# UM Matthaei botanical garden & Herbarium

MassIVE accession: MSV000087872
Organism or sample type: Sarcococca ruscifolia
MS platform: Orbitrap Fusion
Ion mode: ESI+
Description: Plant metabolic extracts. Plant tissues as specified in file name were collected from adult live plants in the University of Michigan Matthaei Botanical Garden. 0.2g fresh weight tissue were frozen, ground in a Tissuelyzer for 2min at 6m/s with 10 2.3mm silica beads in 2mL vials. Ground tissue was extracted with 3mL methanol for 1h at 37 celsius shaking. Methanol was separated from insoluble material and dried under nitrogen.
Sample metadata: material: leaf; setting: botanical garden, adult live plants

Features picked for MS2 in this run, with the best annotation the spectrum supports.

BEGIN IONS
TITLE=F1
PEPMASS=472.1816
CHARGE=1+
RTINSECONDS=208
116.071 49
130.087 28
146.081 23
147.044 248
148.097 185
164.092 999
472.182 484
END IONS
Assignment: The ion is C21H30NO11+. Estimated probability 0.96.
Annotated peaks: 116.071 = C5H10NO2+ | 147.044 = C9H7O2+ | 148.097 = C6H14NO3+ | 164.092 = C6H14NO4+ | 472.182 = precursor

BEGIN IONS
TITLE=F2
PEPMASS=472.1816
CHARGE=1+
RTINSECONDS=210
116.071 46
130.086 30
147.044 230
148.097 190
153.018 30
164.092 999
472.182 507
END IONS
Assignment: The ion is C21H30NO11+. Estimated probability 0.96.
Annotated peaks: 116.071 = C5H10NO2+ | 147.044 = C9H7O2+ | 148.097 = C6H14NO3+ | 164.092 = C6H14NO4+ | 472.182 = precursor

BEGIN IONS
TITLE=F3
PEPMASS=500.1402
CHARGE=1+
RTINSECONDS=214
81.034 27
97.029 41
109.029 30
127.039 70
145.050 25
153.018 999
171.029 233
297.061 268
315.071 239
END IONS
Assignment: Ion C21H26NO13+, likely [M+NH4]+ of C21H22O13; structure open. Estimated probability 0.99.
Annotated peaks: 97.029 = C5H5O2+ | 127.039 = C6H7O3+ | 153.018 = C7H5O4+ | 171.029 = C7H7O5+ | 297.061 = C13H13O8+ | 315.071 = C13H15O9+
Chance of each structure for C21H22O13 [M+NH4]+: COc1cc(C(=O)O)ccc1OC1OC(COC(=O)c2cc(O)c(O)c(O)c2)C(O)C(O)C1O: 45% | Myrciaphenone B, CC(=O)c1c(O)cc(O)cc1OC1OC(COC(=O)c2cc(O)c(O)c(O)c2)C(O)C(O)C1O: 10% | COc1cc(C(=O)OC2OC(COC(=O)c3cc(O)c(O)c(O)c3)C(O)C(O)C2O)ccc1O: 7% | not listed: 38%

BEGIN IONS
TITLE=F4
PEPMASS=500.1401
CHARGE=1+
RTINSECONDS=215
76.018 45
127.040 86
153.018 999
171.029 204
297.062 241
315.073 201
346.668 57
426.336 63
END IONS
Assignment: Ion C21H26NO13+, likely [M+NH4]+ of C21H22O13; structure open. Estimated probability 0.99.
Annotated peaks: 127.040 = C6H7O3+ | 153.018 = C7H5O4+ | 171.029 = C7H7O5+ | 297.062 = C13H13O8+ | 315.073 = C13H15O9+
Chance of each structure for C21H22O13 [M+NH4]+: COc1cc(C(=O)O)ccc1OC1OC(COC(=O)c2cc(O)c(O)c(O)c2)C(O)C(O)C1O: 45% | Myrciaphenone B, CC(=O)c1c(O)cc(O)cc1OC1OC(COC(=O)c2cc(O)c(O)c(O)c2)C(O)C(O)C1O: 10% | COc1cc(C(=O)OC2OC(COC(=O)c3cc(O)c(O)c(O)c3)C(O)C(O)C2O)ccc1O: 7% | not listed: 38%

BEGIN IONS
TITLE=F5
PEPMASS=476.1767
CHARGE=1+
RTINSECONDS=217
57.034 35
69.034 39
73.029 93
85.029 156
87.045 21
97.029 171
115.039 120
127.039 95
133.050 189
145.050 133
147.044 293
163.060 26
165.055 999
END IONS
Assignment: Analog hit: Gaultherin | COC(=O)c1ccccc1OC1OC(COC2OCC(O)C(O)C2O)C(O)C(O)C1O | [M+NH4]+ | delta +12.0000 | +C. (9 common, 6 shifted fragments) Formula C20H26O12, [M+NH4]+. The scaffold is a hypothesis.
Annotated peaks: 57.034 = C3H5O+ | 69.034 = C4H5O+ | 73.029 = C3H5O2+ | 85.029 = C4H5O2+ | 87.045 = C4H7O2+ | 97.029 = C5H5O2+ | 115.039 = C5H7O3+ | 127.039 = C6H7O3+ | 133.050 = C5H9O4+ | 145.050 = C6H9O4+ | 163.060 = C6H11O5+ | 165.055 = C9H9O3+

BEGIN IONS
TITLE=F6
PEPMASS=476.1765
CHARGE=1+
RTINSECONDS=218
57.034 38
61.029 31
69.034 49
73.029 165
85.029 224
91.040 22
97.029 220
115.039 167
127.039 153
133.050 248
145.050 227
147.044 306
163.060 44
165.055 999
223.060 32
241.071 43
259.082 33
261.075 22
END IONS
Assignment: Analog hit: Gaultherin | COC(=O)c1ccccc1OC1OC(COC2OCC(O)C(O)C2O)C(O)C(O)C1O | [M+NH4]+ | delta +12.0000 | +C. 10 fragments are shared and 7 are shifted. That gives C20H26O12 ([M+NH4]+). The scaffold is a hypothesis.
Annotated peaks: 57.034 = C3H5O+ | 61.029 = C2H5O2+ | 69.034 = C4H5O+ | 73.029 = C3H5O2+ | 85.029 = C4H5O2+ | 91.040 = C3H7O3+ | 97.029 = C5H5O2+ | 115.039 = C5H7O3+ | 127.039 = C6H7O3+ | 133.050 = C5H9O4+ | 145.050 = C6H9O4+ | 163.060 = C6H11O5+ | 165.055 = C9H9O3+ | 223.060 = C11H11O5+ | 241.071 = C11H13O6+ | 259.082 = C11H15O7+

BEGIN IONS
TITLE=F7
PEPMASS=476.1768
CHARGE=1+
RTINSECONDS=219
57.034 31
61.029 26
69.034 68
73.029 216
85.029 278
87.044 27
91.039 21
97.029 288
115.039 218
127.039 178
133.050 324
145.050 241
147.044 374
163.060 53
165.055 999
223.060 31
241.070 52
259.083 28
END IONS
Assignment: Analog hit: Gaultherin | COC(=O)c1ccccc1OC1OC(COC2OCC(O)C(O)C2O)C(O)C(O)C1O | [M+NH4]+ | delta +12.0000 | +C. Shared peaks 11, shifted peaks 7. Ion C20H30NO12+, neutral C20H26O12. The formula is firmer than the structure.
Annotated peaks: 57.034 = C3H5O+ | 61.029 = C2H5O2+ | 69.034 = C4H5O+ | 73.029 = C3H5O2+ | 85.029 = C4H5O2+ | 87.044 = C4H7O2+ | 91.039 = C3H7O3+ | 97.029 = C5H5O2+ | 115.039 = C5H7O3+ | 127.039 = C6H7O3+ | 133.050 = C5H9O4+ | 145.050 = C6H9O4+ | 163.060 = C6H11O5+ | 165.055 = C9H9O3+ | 223.060 = C11H11O5+ | 241.070 = C11H13O6+

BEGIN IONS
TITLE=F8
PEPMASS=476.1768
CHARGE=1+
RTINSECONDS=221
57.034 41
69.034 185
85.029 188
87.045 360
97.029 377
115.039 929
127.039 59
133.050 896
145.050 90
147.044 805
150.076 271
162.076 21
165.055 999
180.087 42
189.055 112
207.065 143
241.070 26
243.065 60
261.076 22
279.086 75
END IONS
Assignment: The ion is C20H30NO12+. Estimated probability 1.00.
Annotated peaks: 57.034 = C3H5O+ | 69.034 = C4H5O+ | 85.029 = C4H5O2+ | 87.045 = C4H7O2+ | 97.029 = C5H5O2+ | 115.039 = C5H7O3+ | 127.039 = C6H7O3+ | 133.050 = C5H9O4+ | 145.050 = C6H9O4+ | 147.044 = C9H7O2+ | 150.076 = C5H12NO4+ | 165.055 = C9H9O3+ | 180.087 = C6H14NO5+ | 189.055 = C11H9O3+ | 207.065 = C11H11O4+ | 243.065 = C14H11O4+ | 279.086 = C14H15O6+
